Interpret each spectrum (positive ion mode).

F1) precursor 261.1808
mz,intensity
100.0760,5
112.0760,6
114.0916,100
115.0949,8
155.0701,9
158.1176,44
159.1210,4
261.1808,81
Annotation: C12H25N2O4+; most likely C12H24N2O4 as [M+H]+. No structure assigned. Observed at 1.3 min.
Structure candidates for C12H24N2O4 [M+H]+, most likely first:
0.12 [O-][N+]1(CCOCCN2CCOCC2)CCOCC1 (in silico)
0.88 other
Annotated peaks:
m/z 100.0760 C5H10NO+ (C7H15NO3 lost)
m/z 112.0760 C6H10NO+ (C6H15NO3 lost)
m/z 114.0916 C6H12NO+ (C6H13NO3 lost)
m/z 158.1176 C8H16NO2+ (C4H9NO2 lost)
m/z 261.1808 C12H25N2O4+ precursor

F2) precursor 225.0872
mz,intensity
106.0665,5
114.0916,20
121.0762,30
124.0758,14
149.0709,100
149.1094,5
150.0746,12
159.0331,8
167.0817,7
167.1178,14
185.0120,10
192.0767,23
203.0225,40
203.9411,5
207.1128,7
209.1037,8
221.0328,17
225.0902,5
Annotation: C10H13N2O4+; most likely C10H12N2O4 as [M+H]+. No structure assigned. Likely class: Benzene and substituted derivatives. Observed at 0.7 min.
Annotated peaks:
m/z 106.0665 C7H8N+ (C3H5NO4 lost)
m/z 121.0762 C7H9N2+ (C3H4O4 lost)
m/z 124.0758 C7H10NO+ (C3H3NO3 lost)
m/z 149.0709 C8H9N2O+ (C2H4O3 lost)
m/z 167.0817 C8H11N2O2+ (C2H2O2 lost)
m/z 225.0902 C10H13N2O4+ precursor

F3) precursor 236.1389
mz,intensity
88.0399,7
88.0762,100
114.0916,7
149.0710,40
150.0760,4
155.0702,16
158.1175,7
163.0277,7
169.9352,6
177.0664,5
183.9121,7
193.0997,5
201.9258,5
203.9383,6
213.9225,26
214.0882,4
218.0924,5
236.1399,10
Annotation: C12H18N3O2+; most likely C12H17N3O2 as [M+H]+. No structure assigned. Observed at 0.8 min.
Structure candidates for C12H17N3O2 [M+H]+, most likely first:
0.23 N-(3-amino-4-methylphenyl)morpholine-4-carboxamide, Cc1ccc(NC(=O)N2CCOCC2)cc1N
0.05 N-(5-amino-2-methylphenyl)morpholine-4-carboxamide, Cc1ccc(N)cc1NC(=O)N1CCOCC1
0.72 other
Annotated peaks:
m/z 88.0399 C3H6NO2+ (C9H12N2 lost)
m/z 88.0762 C4H10NO+ (C8H8N2O lost)
m/z 114.0916 C6H12NO+ (C6H6N2O lost)
m/z 149.0710 C8H9N2O+ (C4H9NO lost)
m/z 158.1175 C8H16NO2+ (C4H2N2 lost)
m/z 177.0664 C9H9N2O2+ (C3H9N lost)
m/z 193.0997 C10H13N2O2+ (C2H5N lost)
m/z 236.1399 C12H18N3O2+ precursor

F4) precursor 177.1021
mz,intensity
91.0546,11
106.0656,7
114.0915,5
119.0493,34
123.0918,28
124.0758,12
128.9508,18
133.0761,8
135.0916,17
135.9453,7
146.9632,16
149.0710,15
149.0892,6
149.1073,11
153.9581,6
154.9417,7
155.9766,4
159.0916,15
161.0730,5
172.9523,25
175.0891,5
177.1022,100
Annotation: C10H13N2O+; most likely C10H12N2O as [M+H]+. No structure assigned. Observed at 0.9 min.
Structure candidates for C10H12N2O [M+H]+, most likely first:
0.17 N-(3-amino-4-methylphenyl)prop-2-enamide, C=CC(=O)Nc1ccc(C)c(N)c1
0.83 other
Annotated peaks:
m/z 91.0546 C7H7+ (C3H6N2O lost)
m/z 106.0656 C7H8N+ (C3H5NO lost)
m/z 119.0493 C8H7O+ (C2H6N2 lost)
m/z 123.0918 C7H11N2+ (C3H2O lost)
m/z 124.0758 C7H10NO+ (C3H3N lost)
m/z 133.0761 C8H9N2+ (C2H4O lost)
m/z 135.0916 C8H11N2+ (C2H2O lost)
m/z 149.0710 C8H9N2O+ (C2H4 lost)
m/z 149.1073 C9H13N2+ (CO lost)
m/z 159.0916 C10H11N2+ (H2O lost)
m/z 161.0730 C9H9N2O+ (CH4 lost)
m/z 177.1022 C10H13N2O+ precursor

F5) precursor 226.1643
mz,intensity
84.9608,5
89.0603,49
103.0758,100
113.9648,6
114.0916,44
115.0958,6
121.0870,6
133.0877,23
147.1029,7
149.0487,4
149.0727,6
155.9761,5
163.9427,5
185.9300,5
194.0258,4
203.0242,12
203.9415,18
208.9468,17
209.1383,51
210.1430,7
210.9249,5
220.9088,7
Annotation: Composition C9H24NO5+; not identified further. Likely class: Organooxygen compounds. Observed at 1.3 min.
Annotated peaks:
m/z 89.0603 C4H9O2+ (C5H15NO3 lost)
m/z 103.0758 C5H11O2+ (C4H13NO3 lost)
m/z 121.0870 C5H13O3+ (C4H11NO2 lost)
m/z 133.0877 C6H13O3+ (C3H11NO2 lost)
m/z 147.1029 C7H15O3+ (C2H9NO2 lost)
m/z 209.1383 C9H21O5+ (NH3 lost)

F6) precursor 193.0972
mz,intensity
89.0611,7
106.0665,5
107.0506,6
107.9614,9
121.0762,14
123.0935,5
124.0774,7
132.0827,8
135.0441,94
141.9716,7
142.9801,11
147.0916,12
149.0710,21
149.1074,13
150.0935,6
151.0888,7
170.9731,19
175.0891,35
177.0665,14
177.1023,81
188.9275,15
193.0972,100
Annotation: Composition C10H13N2O2+; not identified further. Observed at 1.4 min.
Annotated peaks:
m/z 106.0665 C7H8N+ (C3H5NO2 lost)
m/z 107.0506 C7H7O+ (C3H6N2O lost)
m/z 121.0762 C7H9N2+ (C3H4O2 lost)
m/z 123.0935 C7H11N2+ (C3H2O2 lost)
m/z 124.0774 C7H10NO+ (C3H3NO lost)
m/z 132.0827 C9H10N+ (CH3NO2 lost)
m/z 135.0441 C8H7O2+ (C2H6N2 lost)
m/z 147.0916 C9H11N2+ (CH2O2 lost)
m/z 149.0710 C8H9N2O+ (C2H4O lost)
m/z 149.1074 C9H13N2+ (CO2 lost)
m/z 150.0935 C9H12NO+ (HNCO lost)
m/z 151.0888 C8H11N2O+ (C2H2O lost)
m/z 175.0891 C10H11N2O+ (H2O lost)
m/z 177.0665 C9H9N2O2+ (CH4 lost)
m/z 193.0972 C10H13N2O2+ precursor

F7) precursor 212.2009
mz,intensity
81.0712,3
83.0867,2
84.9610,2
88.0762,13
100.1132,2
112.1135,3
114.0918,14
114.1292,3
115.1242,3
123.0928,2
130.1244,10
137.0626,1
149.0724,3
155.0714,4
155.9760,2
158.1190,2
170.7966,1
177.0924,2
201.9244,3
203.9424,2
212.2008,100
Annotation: Composition C13H26NO+; not identified further. Observed at 1.5 min.
Annotated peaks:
m/z 81.0712 C6H9+ (C7H17NO lost)
m/z 83.0867 C6H11+ (C7H15NO lost)
m/z 88.0762 C4H10NO+ (C9H16 lost)
m/z 100.1132 C6H14N+ (C7H12O lost)
m/z 112.1135 C7H14N+ (C6H12O lost)
m/z 114.0918 C6H12NO+ (C7H14 lost)
m/z 114.1292 C7H16N+ (C6H10O lost)
m/z 130.1244 C7H16NO+ (C6H10 lost)
m/z 212.2008 C13H26NO+ precursor

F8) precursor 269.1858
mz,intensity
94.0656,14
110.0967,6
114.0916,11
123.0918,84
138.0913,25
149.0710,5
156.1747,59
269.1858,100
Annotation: Composition C14H25N2O3+; not identified further. Observed at 0.9 min.
Annotated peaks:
m/z 94.0656 C6H8N+ (C8H17NO3 lost)
m/z 110.0967 C7H12N+ (C7H13NO3 lost)
m/z 114.0916 C6H12NO+ (C8H13NO2 lost)
m/z 123.0918 C7H11N2+ (C7H14O3 lost)
m/z 138.0913 C8H12NO+ (C6H13NO2 lost)
m/z 156.1747 C10H22N+ (C4H3NO3 lost)
m/z 269.1858 C14H25N2O3+ precursor

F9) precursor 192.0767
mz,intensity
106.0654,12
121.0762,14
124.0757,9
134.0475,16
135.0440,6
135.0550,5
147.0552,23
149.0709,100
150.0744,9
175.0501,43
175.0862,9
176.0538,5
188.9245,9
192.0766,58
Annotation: Composition C9H10N3O2+; not identified further. Observed at 0.7 min.
Annotated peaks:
m/z 106.0654 C7H8N+ (C2H2N2O2 lost)
m/z 121.0762 C7H9N2+ (C2HNO2 lost)
m/z 124.0757 C7H10NO+ (C2N2O lost)
m/z 135.0440 C8H7O2+ (CH3N3 lost)
m/z 135.0550 C7H7N2O+ (C2H3NO lost)
m/z 147.0552 C8H7N2O+ (CH3NO lost)
m/z 149.0709 C8H9N2O+ (HNCO lost)
m/z 175.0501 C9H7N2O2+ (NH3 lost)
m/z 192.0766 C9H10N3O2+ precursor

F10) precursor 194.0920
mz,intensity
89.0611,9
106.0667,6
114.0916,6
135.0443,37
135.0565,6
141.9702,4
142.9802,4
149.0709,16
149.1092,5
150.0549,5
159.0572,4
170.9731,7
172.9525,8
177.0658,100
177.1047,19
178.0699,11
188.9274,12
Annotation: Composition C9H12N3O2+; not identified further. Observed at 1.1 min.
Annotated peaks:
m/z 106.0667 C7H8N+ (C2H4N2O2 lost)
m/z 135.0443 C8H7O2+ (CH5N3 lost)
m/z 135.0565 C7H7N2O+ (C2H5NO lost)
m/z 149.0709 C8H9N2O+ (CH3NO lost)
m/z 150.0549 C8H8NO2+ (CH4N2 lost)
m/z 159.0572 C9H7N2O+ (H2O + NH3 lost)
m/z 177.0658 C9H9N2O2+ (NH3 lost)

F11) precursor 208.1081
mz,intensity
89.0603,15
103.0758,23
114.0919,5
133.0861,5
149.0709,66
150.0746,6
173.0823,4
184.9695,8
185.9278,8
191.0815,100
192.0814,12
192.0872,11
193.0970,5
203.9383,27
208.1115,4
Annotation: Composition C10H14N3O2+; not identified further. Observed at 1.4 min.
Annotated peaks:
m/z 103.0758 C5H11O2+ (C5H3N3 lost)
m/z 114.0919 C6H12NO+ (C4H2N2O lost)
m/z 149.0709 C8H9N2O+ (C2H5NO lost)
m/z 191.0815 C10H11N2O2+ (NH3 lost)

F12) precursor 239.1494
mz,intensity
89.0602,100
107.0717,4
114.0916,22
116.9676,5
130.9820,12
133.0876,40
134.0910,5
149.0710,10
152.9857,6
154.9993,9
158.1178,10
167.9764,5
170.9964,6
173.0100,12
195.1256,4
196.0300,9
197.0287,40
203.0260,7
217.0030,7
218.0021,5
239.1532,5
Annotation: C10H23O6+; most likely C10H22O6 as [M+H]+. No structure assigned. Observed at 0.8 min.
Structure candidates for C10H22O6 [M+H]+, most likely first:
0.32 pentaethylene glycol, OCCOCCOCCOCCOCCO
0.68 other
Annotated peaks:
m/z 89.0602 C4H9O2+ (C6H14O4 lost)
m/z 107.0717 C4H11O3+ (C6H12O3 lost)
m/z 133.0876 C6H13O3+ (C4H10O3 lost)

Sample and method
Source: Homo sapiens
Mass spectrometer: Q Exactive
Preparation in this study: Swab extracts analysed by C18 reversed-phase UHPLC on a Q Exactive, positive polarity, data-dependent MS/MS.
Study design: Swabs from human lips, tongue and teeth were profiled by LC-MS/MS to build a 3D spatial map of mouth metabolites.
Material: mouth swab
Method: C18 RP-UHPLC, Q Exactive, positive mode
Study: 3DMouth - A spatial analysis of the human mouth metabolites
Keywords: Human, Swab, Mouth, Teeth
